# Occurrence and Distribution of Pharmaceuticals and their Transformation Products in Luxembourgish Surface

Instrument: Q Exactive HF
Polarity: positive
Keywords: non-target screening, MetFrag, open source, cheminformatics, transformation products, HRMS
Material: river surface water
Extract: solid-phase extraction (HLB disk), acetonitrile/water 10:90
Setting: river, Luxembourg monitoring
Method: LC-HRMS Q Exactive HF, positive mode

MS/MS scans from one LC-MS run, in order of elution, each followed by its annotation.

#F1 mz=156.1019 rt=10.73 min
58.065 (0.136) [C3H8N+ (C5H6O2 lost)]
69.070 (0.041) [C5H9+ (C3H5NO2 lost)]
94.065 (0.022) [C6H8N+ (C2H6O2 lost)]
95.086 (0.049) [C7H11+ (CH3NO2 lost)]
97.065 (0.049) [C6H9O+ (C2H5NO lost)]
110.072 (0.022)
110.096 (0.024) [C7H12N+ (CH2O2 lost)]
111.081 (0.292) [C7H11O+ (CH3NO lost)]
113.096 (0.024) [C7H13O+ (HNCO lost)]
126.092 (0.023) [C7H12NO+ (CH2O lost)]
128.107 (0.029) [C7H14NO+ (CO lost)]
138.092 (0.090) [C8H12NO+ (H2O lost)]
139.075 (0.118) [C8H11O2+ (NH3 lost)]
156.102 (1.000) [C8H14NO2+ (precursor)]
Best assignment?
The ion is C8H14NO2+.

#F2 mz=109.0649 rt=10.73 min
53.039 (0.031) [C4H5+ (C3H4O lost)]
55.055 (0.041) [C4H7+ (C3H2O lost)]
65.039 (0.025) [C5H5+ (C2H4O lost)]
67.054 (0.563) [C5H7+ (C2H2O lost)]
69.070 (0.020)
79.054 (0.165) [C6H7+ (CH2O lost)]
81.034 (0.034) [C5H5O+ (C2H4 lost)]
81.070 (0.374) [C6H9+ (CO lost)]
91.054 (0.048) [C7H7+ (H2O lost)]
94.041 (0.161) [C6H6O+•]
95.049 (0.043) [C6H7O+ (CH2 lost)]
107.049 (0.042)
107.086 (0.019)
109.065 (1.000) [C7H9O+ (precursor)]
What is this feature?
The ion is C7H9O+.

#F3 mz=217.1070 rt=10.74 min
55.054 (0.041) [C4H7+]
83.049 (0.049) [C5H7O+]
83.086 (0.056) [C6H11+]
85.065 (0.045) [C5H9O+]
89.023 (0.029)
101.060 (0.042) [C5H9O2+]
111.044 (0.211) [C6H7O2+]
129.055 (0.063) [C6H9O3+ (C4H8O2 lost)]
143.002 (0.042)
155.070 (0.893) [C8H11O3+ (C2H6O2 lost)]
157.018 (0.150)
173.081 (0.173) [C8H13O4+ (C2H4O lost)]
199.097 (0.042) [C10H15O4+ (H2O lost)]
217.106 (1.000) [C10H17O5+ (precursor)]
Which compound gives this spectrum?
The ion is C10H17O5+.

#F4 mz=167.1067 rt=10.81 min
84.960 (0.538)
93.070 (0.142) [C7H9+ (C3H6O2 lost)]
107.049 (0.092) [C7H7O+ (C3H8O lost)]
107.086 (0.644) [C8H11+ (C2H4O2 lost)]
109.065 (0.160) [C7H9O+ (C3H6O lost)]
121.065 (0.165) [C8H9O+ (C2H6O lost)]
121.101 (0.291) [C9H13+ (CH2O2 lost)]
125.060 (0.099) [C7H9O2+ (C3H6 lost)]
125.096 (0.227) [C8H13O+ (C2H2O lost)]
149.023 (0.204)
149.060 (0.098)
149.096 (0.334) [C10H13O+ (H2O lost)]
152.952 (0.133)
167.107 (1.000) [C10H15O2+ (precursor)]
What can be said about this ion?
The ion is C10H15O2+.

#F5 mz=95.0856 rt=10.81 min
53.039 (0.039) [C4H5+ (C3H6 lost)]
55.055 (0.192) [C4H7+ (C3H4 lost)]
62.990 (0.046)
65.039 (0.065) [C5H5+ (C2H6 lost)]
67.054 (0.775) [C5H7+ (C2H4 lost)]
77.039 (0.018)
93.070 (0.123)
95.086 (1.000) [C7H11+ (precursor)]
What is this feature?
The ion is C7H11+.
